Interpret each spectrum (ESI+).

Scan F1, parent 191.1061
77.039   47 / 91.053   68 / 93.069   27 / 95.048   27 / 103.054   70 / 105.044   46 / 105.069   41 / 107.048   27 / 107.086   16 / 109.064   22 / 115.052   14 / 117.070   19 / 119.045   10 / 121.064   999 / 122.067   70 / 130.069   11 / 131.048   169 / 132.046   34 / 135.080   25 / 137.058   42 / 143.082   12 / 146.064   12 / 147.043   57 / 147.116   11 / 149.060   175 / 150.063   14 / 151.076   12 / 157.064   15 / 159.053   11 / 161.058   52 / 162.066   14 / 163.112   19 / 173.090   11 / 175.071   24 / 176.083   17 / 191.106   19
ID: The ion is C12H15O2+. Estimated probability 0.99. Elutes at 3.1 min.
Assigned peaks: 77.039 C6H5+ loss of C6H10O2; 91.053 C7H7+ loss of C5H8O2; 103.054 C8H7+ loss of C4H8O2; 105.069 C8H9+ loss of C4H6O2; 121.064 C8H9O+ loss of C4H6O; 131.048 C9H7O+ loss of C3H8O; 137.058 C8H9O2+ loss of C4H6; 147.043 C9H7O2+ loss of C3H8; 149.060 C9H9O2+ loss of C3H6; 161.058 C10H9O2+ loss of C2H6; 191.106 C12H15O2+ (precursor)

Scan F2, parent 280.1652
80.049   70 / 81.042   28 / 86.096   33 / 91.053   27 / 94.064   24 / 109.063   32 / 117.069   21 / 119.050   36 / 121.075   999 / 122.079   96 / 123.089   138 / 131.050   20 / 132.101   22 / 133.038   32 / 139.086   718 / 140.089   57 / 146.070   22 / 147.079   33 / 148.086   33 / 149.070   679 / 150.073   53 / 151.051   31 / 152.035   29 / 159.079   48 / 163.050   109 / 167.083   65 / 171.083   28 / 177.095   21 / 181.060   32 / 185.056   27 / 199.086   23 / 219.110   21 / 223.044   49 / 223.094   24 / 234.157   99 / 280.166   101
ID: Ion C14H22N3O3+, likely [M+H]+ of C14H21N3O3; structure open. Estimated probability 0.98. Elutes at 3.1 min.
Possible structures for C14H21N3O3 [M+H]+ (probability): Cc1nc(C)c(C(=O)NC(CC(C)C)C(=O)O)nc1C: 6%; CCC(C)C(NC(=O)c1nc(C)c(C)nc1C)C(=O)O: 4%; none of these: 90%
Assigned peaks: 80.049 C5H6N+; 121.075 C7H9N2+ loss of C7H13NO3; 139.086 C7H11N2O+ loss of C7H11NO2; 149.070 C8H9N2O+ loss of C6H13NO2; 159.079 C11H11O+ loss of C3H11N3O2; 163.050 C8H7N2O2+ loss of C6H15NO; 234.157 C13H20N3O+ loss of CH2O2; 280.166 C14H22N3O3+ (precursor)

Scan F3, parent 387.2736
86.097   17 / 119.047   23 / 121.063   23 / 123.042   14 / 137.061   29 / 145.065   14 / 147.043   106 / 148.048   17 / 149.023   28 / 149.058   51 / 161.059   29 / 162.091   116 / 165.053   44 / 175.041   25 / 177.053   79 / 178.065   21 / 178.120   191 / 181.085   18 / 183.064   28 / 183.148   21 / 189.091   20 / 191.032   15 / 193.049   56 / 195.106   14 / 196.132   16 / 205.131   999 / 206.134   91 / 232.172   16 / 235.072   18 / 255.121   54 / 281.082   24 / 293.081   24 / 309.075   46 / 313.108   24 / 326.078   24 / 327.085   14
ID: The ion is C20H36N4NaO2+. Estimated probability 0.98. Elutes at 3.2 min.
Assigned peaks: 147.043 C9H7O2+; 149.058 C9H9O2+; 162.091 C10H12NO+; 178.120 C9H17NNaO+

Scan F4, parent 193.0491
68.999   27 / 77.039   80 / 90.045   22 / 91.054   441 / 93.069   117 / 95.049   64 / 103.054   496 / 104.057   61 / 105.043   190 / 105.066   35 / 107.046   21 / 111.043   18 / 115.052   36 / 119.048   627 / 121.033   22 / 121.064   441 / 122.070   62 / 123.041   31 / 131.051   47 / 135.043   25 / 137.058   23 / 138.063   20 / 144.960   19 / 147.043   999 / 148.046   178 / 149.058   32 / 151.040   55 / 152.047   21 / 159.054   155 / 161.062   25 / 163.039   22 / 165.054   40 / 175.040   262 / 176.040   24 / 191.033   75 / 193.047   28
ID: Ion C10H9O4+, likely [M+H]+ of C10H8O4; structure open. Estimated probability 0.79. Elutes at 3.3 min.
Assigned peaks: 77.039 C6H5+ loss of C4H4O4; 91.054 C7H7+ loss of C3H2O4; 93.069 C7H9+ loss of C3O4; 95.049 C6H7O+ loss of C4H2O3; 103.054 C8H7+ loss of C2H2O4; 119.048 C8H7O+ loss of C2H2O3; 121.064 C8H9O+ loss of C2O3; 147.043 C9H7O2+ loss of CH2O2; 193.047 C10H9O4+ (precursor)

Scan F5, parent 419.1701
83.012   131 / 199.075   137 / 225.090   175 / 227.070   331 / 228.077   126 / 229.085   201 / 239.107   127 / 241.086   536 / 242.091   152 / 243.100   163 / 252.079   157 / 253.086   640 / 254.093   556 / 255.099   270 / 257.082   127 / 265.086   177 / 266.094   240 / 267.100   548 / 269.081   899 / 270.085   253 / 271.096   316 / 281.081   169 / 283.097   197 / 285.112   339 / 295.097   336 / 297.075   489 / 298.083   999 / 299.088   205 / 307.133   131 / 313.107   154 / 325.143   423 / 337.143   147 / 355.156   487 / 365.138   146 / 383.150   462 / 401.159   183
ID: Ion C22H27O8+, likely [M+H]+ of C22H26O8; structure open. Estimated probability 0.92. Elutes at 3.3 min.
Assigned peaks: 83.012 C4H3O2+; 199.075 C13H11O2+; 225.090 C15H13O2+ loss of C7H14O6; 227.070 C14H11O3+ loss of C8H16O5; 229.085 C14H13O3+ loss of C8H14O5; 239.107 C16H15O2+ loss of C6H12O6; 241.086 C15H13O3+ loss of C7H14O5; 243.100 C15H15O3+ loss of C7H12O5; 253.086 C16H13O3+ loss of C6H14O5; 267.100 C17H15O3+ loss of C5H12O5; 269.081 C16H13O4+ loss of C6H14O4; 271.096 C16H15O4+ loss of C6H12O4; 283.097 C17H15O4+ loss of C5H12O4; 285.112 C17H17O4+ loss of C5H10O4; 307.133 C20H19O3+ loss of C2H8O5; 313.107 C18H17O5+ loss of C4H10O3; 325.143 C20H21O4+ loss of C2H6O4; 337.143 C21H21O4+ loss of CH6O4; 365.138 C22H21O5+ loss of 3 H2O; 383.150 C22H23O6+ loss of 2 H2O; 401.159 C22H25O7+ loss of H2O

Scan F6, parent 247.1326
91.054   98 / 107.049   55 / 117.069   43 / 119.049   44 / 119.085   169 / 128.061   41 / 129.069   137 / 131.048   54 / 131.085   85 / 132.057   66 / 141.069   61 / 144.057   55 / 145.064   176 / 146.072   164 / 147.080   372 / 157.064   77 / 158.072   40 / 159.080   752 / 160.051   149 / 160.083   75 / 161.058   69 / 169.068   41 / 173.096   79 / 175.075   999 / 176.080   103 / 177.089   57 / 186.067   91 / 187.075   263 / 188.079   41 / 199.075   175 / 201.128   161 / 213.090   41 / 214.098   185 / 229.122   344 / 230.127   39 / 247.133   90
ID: The ion is C15H19O3+. Estimated probability 1.00. Elutes at 3.3 min.
Assigned peaks: 91.054 C7H7+ loss of C8H12O3; 107.049 C7H7O+ loss of C8H12O2; 117.069 C9H9+ loss of C6H10O3; 119.049 C8H7O+ loss of C7H12O2; 119.085 C9H11+ loss of C6H8O3; 129.069 C10H9+ loss of C5H10O3; 131.048 C9H7O+ loss of C6H12O2; 131.085 C10H11+ loss of C5H8O3; 141.069 C11H9+ loss of C4H10O3; 145.064 C10H9O+ loss of C5H10O2; 147.080 C10H11O+ loss of C5H8O2; 157.064 C11H9O+ loss of C4H10O2; 159.080 C11H11O+ loss of C4H8O2; 161.058 C10H9O2+ loss of C5H10O; 173.096 C12H13O+ loss of C3H6O2; 175.075 C11H11O2+ loss of C4H8O; 177.089 C11H13O2+ loss of C4H6O; 187.075 C12H11O2+ loss of C3H8O; 199.075 C13H11O2+ loss of C2H8O; 201.128 C14H17O+ loss of CH2O2; 213.090 C14H13O2+ loss of CH6O; 229.122 C15H17O2+ loss of H2O; 247.133 C15H19O3+ (precursor)

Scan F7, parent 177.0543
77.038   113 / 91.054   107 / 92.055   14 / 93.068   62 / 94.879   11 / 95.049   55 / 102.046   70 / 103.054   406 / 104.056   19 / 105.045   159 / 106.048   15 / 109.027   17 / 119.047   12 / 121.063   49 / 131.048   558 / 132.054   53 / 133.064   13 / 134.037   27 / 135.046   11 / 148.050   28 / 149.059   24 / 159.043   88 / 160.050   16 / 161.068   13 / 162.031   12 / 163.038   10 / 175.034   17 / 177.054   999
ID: Ion C10H9O3+, likely [M+H]+ of C10H8O3; structure open. Estimated probability 0.91. Elutes at 3.4 min.
Assigned peaks: 77.038 C6H5+ loss of C4H4O3; 91.054 C7H7+ loss of C3H2O3; 93.068 C7H9+ loss of C3O3; 95.049 C6H7O+ loss of C4H2O2; 103.054 C8H7+ loss of C2H2O3; 131.048 C9H7O+ loss of CH2O2; 149.059 C9H9O2+ loss of CO; 159.043 C10H7O2+ loss of H2O; 177.054 C10H9O3+ (precursor)

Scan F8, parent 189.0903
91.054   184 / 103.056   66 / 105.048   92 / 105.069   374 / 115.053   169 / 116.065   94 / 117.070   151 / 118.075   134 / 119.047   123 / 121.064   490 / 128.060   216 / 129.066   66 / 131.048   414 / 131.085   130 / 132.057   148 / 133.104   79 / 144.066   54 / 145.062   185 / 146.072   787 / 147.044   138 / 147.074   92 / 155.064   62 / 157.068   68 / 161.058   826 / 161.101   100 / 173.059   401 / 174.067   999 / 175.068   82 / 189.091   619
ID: The ion is C12H13O2+. Estimated probability 0.99. Elutes at 3.5 min.
Assigned peaks: 91.054 C7H7+ loss of C5H6O2; 105.069 C8H9+ loss of C4H4O2; 115.053 C9H7+ loss of C3H6O2; 117.070 C9H9+ loss of C3H4O2; 121.064 C8H9O+ loss of C4H4O; 131.048 C9H7O+ loss of C3H6O; 131.085 C10H11+ loss of C2H2O2; 147.044 C9H7O2+ loss of C3H6; 161.058 C10H9O2+ loss of C2H4; 173.059 C11H9O2+ loss of CH4; 189.091 C12H13O2+ (precursor)

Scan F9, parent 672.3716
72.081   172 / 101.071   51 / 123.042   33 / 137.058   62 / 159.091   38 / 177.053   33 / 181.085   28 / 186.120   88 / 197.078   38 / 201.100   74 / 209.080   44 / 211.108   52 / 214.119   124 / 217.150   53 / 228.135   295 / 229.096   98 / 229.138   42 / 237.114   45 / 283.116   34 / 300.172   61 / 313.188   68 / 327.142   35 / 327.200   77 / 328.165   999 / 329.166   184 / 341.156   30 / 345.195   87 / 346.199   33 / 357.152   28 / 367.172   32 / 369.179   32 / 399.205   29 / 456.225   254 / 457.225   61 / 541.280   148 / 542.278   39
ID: Ion C33H50N7O8+, likely [M+H]+ of C33H49N7O8; structure open. Estimated probability 0.98. Elutes at 3.6 min.
Assigned peaks: 72.081 C4H10N+; 101.071 C4H9N2O+; 211.108 C10H15N2O3+; 214.119 C9H16N3O3+; 229.096 C13H13N2O2+; 328.165 C18H22N3O3+; 456.225 C23H30N5O5+; 457.225 C20H33N4O8+

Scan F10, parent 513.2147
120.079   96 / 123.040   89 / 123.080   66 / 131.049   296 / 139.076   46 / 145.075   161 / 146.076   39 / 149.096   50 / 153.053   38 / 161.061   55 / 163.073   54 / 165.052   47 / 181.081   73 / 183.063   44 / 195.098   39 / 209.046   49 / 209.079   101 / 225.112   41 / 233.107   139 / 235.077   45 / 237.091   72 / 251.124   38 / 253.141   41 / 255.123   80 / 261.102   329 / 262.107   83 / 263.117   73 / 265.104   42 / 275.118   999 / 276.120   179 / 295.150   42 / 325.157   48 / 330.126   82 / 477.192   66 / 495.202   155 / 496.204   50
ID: Ion C29H29N4O5+, likely [M+H]+ of C29H28N4O5; structure open. Likely class: Carboxylic acids and derivatives. Estimated probability 0.93. Elutes at 3.7 min.
Assigned peaks: 120.079 C8H10N+; 123.080 C8H11O+; 131.049 C9H7O+; 139.076 C8H11O2+; 145.075 C9H9N2+; 149.096 C10H13O+; 181.081 C5H13N2O5+; 209.079 C11H13O4+; 233.107 C16H13N2+; 237.091 C16H13O2+; 253.141 C14H21O4+; 261.102 C17H13N2O+; 263.117 C17H15N2O+; 275.118 C18H15N2O+; 325.157 C24H21O+ loss of C5H8N4O4; 330.126 C25H16N+ loss of C4H13N3O5; 477.192 C29H25N4O3+ loss of 2 H2O; 495.202 C29H27N4O4+ loss of H2O

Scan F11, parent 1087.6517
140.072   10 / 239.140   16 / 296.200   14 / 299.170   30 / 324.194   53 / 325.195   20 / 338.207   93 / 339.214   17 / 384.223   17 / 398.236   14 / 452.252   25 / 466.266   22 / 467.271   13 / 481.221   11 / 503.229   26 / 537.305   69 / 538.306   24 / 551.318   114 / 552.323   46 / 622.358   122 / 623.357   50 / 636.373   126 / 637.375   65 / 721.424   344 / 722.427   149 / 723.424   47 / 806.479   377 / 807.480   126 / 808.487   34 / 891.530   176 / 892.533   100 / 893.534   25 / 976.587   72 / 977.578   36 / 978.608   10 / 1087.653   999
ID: No confident match or formula. Elutes at 4.0 min.

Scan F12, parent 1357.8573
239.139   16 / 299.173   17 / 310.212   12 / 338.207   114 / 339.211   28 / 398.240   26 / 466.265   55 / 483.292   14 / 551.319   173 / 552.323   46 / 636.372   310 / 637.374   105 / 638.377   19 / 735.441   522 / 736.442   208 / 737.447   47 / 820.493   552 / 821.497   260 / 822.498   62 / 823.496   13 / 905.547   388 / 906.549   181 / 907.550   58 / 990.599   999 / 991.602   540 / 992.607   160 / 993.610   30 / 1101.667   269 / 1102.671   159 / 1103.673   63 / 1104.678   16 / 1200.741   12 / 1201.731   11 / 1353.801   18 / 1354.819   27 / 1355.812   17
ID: No annotation. Elutes at 4.3 min.

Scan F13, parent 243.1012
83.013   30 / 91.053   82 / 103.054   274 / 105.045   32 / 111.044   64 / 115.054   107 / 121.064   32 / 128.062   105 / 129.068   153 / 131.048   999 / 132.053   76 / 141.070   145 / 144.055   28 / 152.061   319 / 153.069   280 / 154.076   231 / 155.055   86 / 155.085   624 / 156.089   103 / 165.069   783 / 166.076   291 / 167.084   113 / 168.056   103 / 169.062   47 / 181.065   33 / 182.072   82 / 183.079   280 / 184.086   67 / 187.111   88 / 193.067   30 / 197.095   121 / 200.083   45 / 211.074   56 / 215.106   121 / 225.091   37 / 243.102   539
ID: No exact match. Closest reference: Desmethoxyyangonin, COc1cc(C=Cc2ccccc2)oc(=O)c1 ([M+H]+ 229.0859), shifted by +14.0157 (+CH2). Likely C15H14O3, observed as [M+H]+. Reads as one more CH2 (methylated form or homolog). The link is tentative. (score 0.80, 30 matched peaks). Elutes at 4.4 min.
Assigned peaks: 91.053 C7H7+ loss of C8H8O3; 103.054 C8H7+ loss of C7H8O3; 115.054 C9H7+ loss of C6H8O3; 129.068 C10H9+ loss of C5H6O3; 131.048 C9H7O+ loss of C6H8O2; 141.070 C11H9+ loss of C4H6O3; 153.069 C12H9+ loss of C3H6O3; 155.085 C12H11+ loss of C3H4O3; 165.069 C13H9+ loss of C2H6O3; 167.084 C13H11+ loss of C2H4O3; 183.079 C13H11O+ loss of C2H4O2; 187.111 C13H15O+ loss of C2O2; 197.095 C14H13O+ loss of CH2O2; 211.074 C14H11O2+ loss of CH4O; 215.106 C14H15O2+ loss of CO; 225.091 C15H13O2+ loss of H2O; 243.102 C15H15O3+ (precursor)

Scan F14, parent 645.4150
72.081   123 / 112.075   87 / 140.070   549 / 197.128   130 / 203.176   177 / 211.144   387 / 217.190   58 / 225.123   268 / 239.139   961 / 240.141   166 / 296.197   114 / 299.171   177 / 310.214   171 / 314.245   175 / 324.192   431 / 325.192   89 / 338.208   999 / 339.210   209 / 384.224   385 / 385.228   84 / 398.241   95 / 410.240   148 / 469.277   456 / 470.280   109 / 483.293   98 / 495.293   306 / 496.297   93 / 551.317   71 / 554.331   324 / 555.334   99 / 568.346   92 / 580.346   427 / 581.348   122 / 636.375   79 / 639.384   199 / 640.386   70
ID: No annotation. Elutes at 4.4 min.

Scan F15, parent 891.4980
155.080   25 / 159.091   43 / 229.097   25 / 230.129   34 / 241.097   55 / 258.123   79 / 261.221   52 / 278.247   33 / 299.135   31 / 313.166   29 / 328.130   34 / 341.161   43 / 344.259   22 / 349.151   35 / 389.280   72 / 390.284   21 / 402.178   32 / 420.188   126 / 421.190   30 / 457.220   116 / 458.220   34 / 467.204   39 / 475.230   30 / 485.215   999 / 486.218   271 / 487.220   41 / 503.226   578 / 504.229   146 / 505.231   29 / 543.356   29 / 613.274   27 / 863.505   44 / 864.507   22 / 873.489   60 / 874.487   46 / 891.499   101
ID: Ion C46H67N8O10+, likely [M+H]+ of C46H66N8O10; structure open. Estimated probability 0.97. Elutes at 4.5 min.
Possible structures (probability): CCCCCC=CC=CC(O)CCCCCCCC(=O)NC(CCC(N)=O)C(=O)NC1C(=O)NCCC(=O)NC(Cc2c[nH]c3ccccc23)C(=O)NC(CO)C(=O)NCC(=O)OC1C as [M+H-H2O]+: 19%; CCC=CCC=CCC=CCCCCCCCC(=O)NC(CCC(N)=O)C(=O)NC1C(=O)NCCC(=O)NC(Cc2c[nH]c3ccccc23)C(=O)NC(CO)C(=O)NCC(=O)OC1C as [M+H]+ (in silico): 6%; none of these: 75%
Assigned peaks: 159.091 C10H11N2+; 258.123 C14H16N3O2+; 261.221 C18H29O+; 863.505 C45H67N8O9+ loss of CO; 873.489 C46H65N8O9+ loss of H2O; 891.499 C46H67N8O10+ (precursor)

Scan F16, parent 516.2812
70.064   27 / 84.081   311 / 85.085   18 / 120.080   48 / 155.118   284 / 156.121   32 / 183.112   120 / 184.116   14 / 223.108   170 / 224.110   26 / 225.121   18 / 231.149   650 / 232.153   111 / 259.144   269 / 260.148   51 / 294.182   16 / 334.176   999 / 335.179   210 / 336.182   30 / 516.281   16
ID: Ion C26H38N5O6+, likely [M+H]+ of C26H37N5O6; structure open. Estimated probability 0.90. Elutes at 5.0 min.
Assigned peaks: 84.081 C5H10N+; 120.080 C8H10N+; 155.118 C8H15N2O+; 183.112 C9H15N2O2+; 223.108 C11H15N2O3+; 231.149 C14H19N2O+; 259.144 C15H19N2O2+; 516.281 C26H38N5O6+ (precursor)

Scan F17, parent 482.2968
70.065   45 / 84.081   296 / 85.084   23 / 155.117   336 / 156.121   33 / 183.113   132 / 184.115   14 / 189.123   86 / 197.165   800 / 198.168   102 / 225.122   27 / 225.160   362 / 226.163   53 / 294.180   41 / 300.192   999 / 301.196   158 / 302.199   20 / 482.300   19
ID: Ion C23H40N5O6+, likely [M+H]+ of C23H39N5O6; structure open. Estimated probability 0.92. Elutes at 5.2 min.
Assigned peaks: 70.065 C4H8N+; 84.081 C5H10N+; 155.117 C8H15N2O+; 183.113 C9H15N2O2+; 189.123 C8H17N2O3+; 197.165 C11H21N2O+; 225.160 C12H21N2O2+; 294.180 C15H24N3O3+ loss of C8H16N2O3; 482.300 C23H40N5O6+ (precursor)

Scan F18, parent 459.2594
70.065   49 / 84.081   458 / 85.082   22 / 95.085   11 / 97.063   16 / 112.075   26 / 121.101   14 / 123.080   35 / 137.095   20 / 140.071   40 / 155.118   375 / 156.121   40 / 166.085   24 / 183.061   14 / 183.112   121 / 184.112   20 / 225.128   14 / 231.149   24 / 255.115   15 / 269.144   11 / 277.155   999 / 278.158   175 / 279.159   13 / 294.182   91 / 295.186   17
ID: Ion C24H35N4O5+, likely [M+H]+ of C24H34N4O5; structure open. Estimated probability 0.96. Elutes at 5.5 min.
Assigned peaks: 70.065 C4H8N+; 84.081 C5H10N+; 155.118 C8H15N2O+; 183.112 C9H15N2O2+; 277.155 C15H21N2O3+ loss of C9H14N2O2

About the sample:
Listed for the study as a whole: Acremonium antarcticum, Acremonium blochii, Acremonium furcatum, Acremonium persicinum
Mass spectrometer: impact HD
Preparation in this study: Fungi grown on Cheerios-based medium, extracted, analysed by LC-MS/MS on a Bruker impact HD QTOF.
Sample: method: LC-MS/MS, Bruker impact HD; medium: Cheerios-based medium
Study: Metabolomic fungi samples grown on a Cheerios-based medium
